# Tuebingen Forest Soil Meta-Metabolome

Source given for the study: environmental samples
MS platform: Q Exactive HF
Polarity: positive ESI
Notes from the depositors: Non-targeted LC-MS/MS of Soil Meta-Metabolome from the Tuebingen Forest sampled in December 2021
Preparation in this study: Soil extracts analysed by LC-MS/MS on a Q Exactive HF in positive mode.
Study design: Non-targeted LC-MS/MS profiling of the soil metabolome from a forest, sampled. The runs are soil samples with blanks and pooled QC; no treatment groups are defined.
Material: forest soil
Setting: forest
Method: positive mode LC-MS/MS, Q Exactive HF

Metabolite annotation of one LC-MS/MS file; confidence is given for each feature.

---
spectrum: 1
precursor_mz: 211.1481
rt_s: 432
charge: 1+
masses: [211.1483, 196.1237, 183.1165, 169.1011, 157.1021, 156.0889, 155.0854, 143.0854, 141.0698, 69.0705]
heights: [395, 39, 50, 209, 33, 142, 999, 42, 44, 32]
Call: Composition C16H19+; not identified further. Confidence 0.99.
Peaks:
  m/z 141.0698 C11H9+ (C5H10 lost)
  m/z 143.0854 C11H11+ (C5H8 lost)
  m/z 155.0854 C12H11+ (C4H8 lost)
  m/z 169.1011 C13H13+ (C3H6 lost)
  m/z 183.1165 C14H15+ (C2H4 lost)
  m/z 211.1483 precursor

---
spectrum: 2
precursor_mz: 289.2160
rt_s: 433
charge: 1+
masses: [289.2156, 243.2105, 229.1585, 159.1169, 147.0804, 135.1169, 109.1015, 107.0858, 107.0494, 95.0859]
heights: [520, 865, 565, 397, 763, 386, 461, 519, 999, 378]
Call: Composition C19H29O2+; not identified further. Confidence 1.00.
Peaks:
  m/z 95.0859 C7H11+
  m/z 107.0494 C7H7O+
  m/z 107.0858 C8H11+
  m/z 109.1015 C8H13+
  m/z 229.1585 C16H21O+ (C3H8O lost)
  m/z 243.2105 C18H27+ (CH2O2 lost)
  m/z 289.2156 precursor

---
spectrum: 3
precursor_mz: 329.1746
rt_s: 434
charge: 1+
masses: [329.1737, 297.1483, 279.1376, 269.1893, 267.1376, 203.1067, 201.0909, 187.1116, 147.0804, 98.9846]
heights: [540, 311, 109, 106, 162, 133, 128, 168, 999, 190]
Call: Composition C20H25O4+; not identified further. Confidence 0.99.
Peaks:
  m/z 187.1116 C13H15O+
  m/z 201.0909 C13H13O2+
  m/z 203.1067 C13H15O2+
  m/z 267.1376 C18H19O2+ (C2H6O2 lost)
  m/z 279.1376 C19H19O2+ (CH6O2 lost)
  m/z 297.1483 C19H21O3+ (CH4O lost)
  m/z 329.1737 precursor

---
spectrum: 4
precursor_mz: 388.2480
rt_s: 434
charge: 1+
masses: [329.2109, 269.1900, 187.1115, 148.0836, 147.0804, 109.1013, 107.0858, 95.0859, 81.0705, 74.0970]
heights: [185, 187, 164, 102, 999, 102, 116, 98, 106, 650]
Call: Composition C23H34NO4+; not identified further. Confidence 0.97.
Peaks:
  m/z 81.0705 C6H9+
  m/z 95.0859 C7H11+
  m/z 107.0858 C8H11+
  m/z 109.1013 C8H13+
  m/z 187.1115 C13H15O+
  m/z 269.1900 C19H25O+
  m/z 329.2109 C21H29O3+ (C2H5NO lost)

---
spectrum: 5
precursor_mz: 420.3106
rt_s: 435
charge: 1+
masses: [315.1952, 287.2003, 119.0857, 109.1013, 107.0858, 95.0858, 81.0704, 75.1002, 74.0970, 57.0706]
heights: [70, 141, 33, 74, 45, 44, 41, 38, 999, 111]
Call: Composition C25H42NO4+; not identified further. Confidence 0.99.
Peaks:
  m/z 57.0706 C4H9+
  m/z 81.0704 C6H9+
  m/z 95.0858 C7H11+
  m/z 107.0858 C8H11+
  m/z 109.1013 C8H13+
  m/z 287.2003 C19H27O2+

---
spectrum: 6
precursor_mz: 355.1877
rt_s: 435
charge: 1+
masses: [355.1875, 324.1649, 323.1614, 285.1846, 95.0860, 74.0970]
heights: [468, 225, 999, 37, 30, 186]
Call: Ion C20H28NaO4+, likely [M+Na]+ of C20H28O4; structure open. Confidence 0.91.
Peaks:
  m/z 323.1614 C19H24NaO3+ (CH4O lost)
  m/z 355.1875 precursor
Candidates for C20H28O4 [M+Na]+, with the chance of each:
  COC12CCC3(C)C(CCC4C5(C)CCCC43OC5=O)(C1)C(=O)C2 0.09
  CC(C)(O)c1ccc2c(c1)C(O)CC1C(C)(C(=O)O)CCCC21C 0.04
  not listed 0.87

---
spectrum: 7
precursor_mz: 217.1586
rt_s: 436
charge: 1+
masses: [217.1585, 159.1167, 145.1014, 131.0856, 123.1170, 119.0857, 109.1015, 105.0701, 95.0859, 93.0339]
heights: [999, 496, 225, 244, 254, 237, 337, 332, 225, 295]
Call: Composition C15H21O+; not identified further. Confidence 1.00.
Peaks:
  m/z 93.0339 C6H5O+
  m/z 95.0859 C7H11+
  m/z 105.0701 C8H9+
  m/z 109.1015 C8H13+
  m/z 119.0857 C9H11+ (C6H10O lost)
  m/z 217.1585 precursor

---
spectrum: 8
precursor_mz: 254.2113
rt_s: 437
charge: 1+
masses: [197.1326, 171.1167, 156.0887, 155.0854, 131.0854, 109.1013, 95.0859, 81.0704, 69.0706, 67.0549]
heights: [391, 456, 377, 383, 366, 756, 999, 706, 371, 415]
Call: Composition C15H28NO2+; not identified further. Confidence 0.99.
Peaks:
  m/z 67.0549 C5H7+
  m/z 69.0706 C5H9+
  m/z 81.0704 C6H9+
  m/z 95.0859 C7H11+
  m/z 109.1013 C8H13+

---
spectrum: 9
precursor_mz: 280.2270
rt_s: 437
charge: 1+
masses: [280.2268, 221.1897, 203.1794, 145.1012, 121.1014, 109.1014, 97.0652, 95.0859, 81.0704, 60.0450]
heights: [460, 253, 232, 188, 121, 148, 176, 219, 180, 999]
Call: Composition C17H30NO2+; not identified further. Confidence 0.99.
Peaks:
  m/z 60.0450 C2H6NO+
  m/z 81.0704 C6H9+
  m/z 95.0859 C7H11+
  m/z 97.0652 C6H9O+
  m/z 109.1014 C8H13+
  m/z 203.1794 C15H23+ (C2H7NO2 lost)
  m/z 221.1897 C15H25O+ (C2H5NO lost)
  m/z 280.2268 precursor

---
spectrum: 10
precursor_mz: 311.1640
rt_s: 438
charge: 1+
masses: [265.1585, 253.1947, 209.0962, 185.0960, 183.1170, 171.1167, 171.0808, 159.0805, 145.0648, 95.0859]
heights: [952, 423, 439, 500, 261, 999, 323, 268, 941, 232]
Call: Composition C20H23O3+; not identified further. Confidence 1.00.
Peaks:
  m/z 95.0859 C7H11+
  m/z 145.0648 C10H9O+
  m/z 159.0805 C11H11O+
  m/z 171.0808 C12H11O+
  m/z 183.1170 C14H15+
  m/z 185.0960 C13H13O+
  m/z 209.0962 C15H13O+
  m/z 265.1585 C19H21O+ (CH2O2 lost)

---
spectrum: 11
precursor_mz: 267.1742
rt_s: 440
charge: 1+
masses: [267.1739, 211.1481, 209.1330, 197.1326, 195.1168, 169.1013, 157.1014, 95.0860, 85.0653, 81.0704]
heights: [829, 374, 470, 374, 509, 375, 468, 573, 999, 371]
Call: Composition C19H23O+; not identified further. Confidence 0.99.
Peaks:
  m/z 81.0704 C6H9+
  m/z 85.0653 C5H9O+
  m/z 95.0860 C7H11+
  m/z 169.1013 C13H13+ (C6H10O lost)
  m/z 195.1168 C15H15+ (C4H8O lost)
  m/z 197.1326 C15H17+ (C4H6O lost)
  m/z 209.1330 C16H17+ (C3H6O lost)
  m/z 211.1481 C16H19+ (C3H4O lost)
  m/z 267.1739 precursor

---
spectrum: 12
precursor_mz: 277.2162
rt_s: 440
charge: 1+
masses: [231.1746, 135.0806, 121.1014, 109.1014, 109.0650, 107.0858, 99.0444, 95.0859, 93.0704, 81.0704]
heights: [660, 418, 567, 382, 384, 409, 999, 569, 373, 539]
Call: Composition C18H29O2+; not identified further. Class: Fatty Acyls. Confidence 1.00.
Peaks:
  m/z 81.0704 C6H9+
  m/z 93.0704 C7H9+
  m/z 95.0859 C7H11+
  m/z 99.0444 C5H7O2+
  m/z 107.0858 C8H11+
  m/z 109.0650 C7H9O+
  m/z 109.1014 C8H13+
  m/z 135.0806 C9H11O+
  m/z 231.1746 C16H23O+ (C2H6O lost)
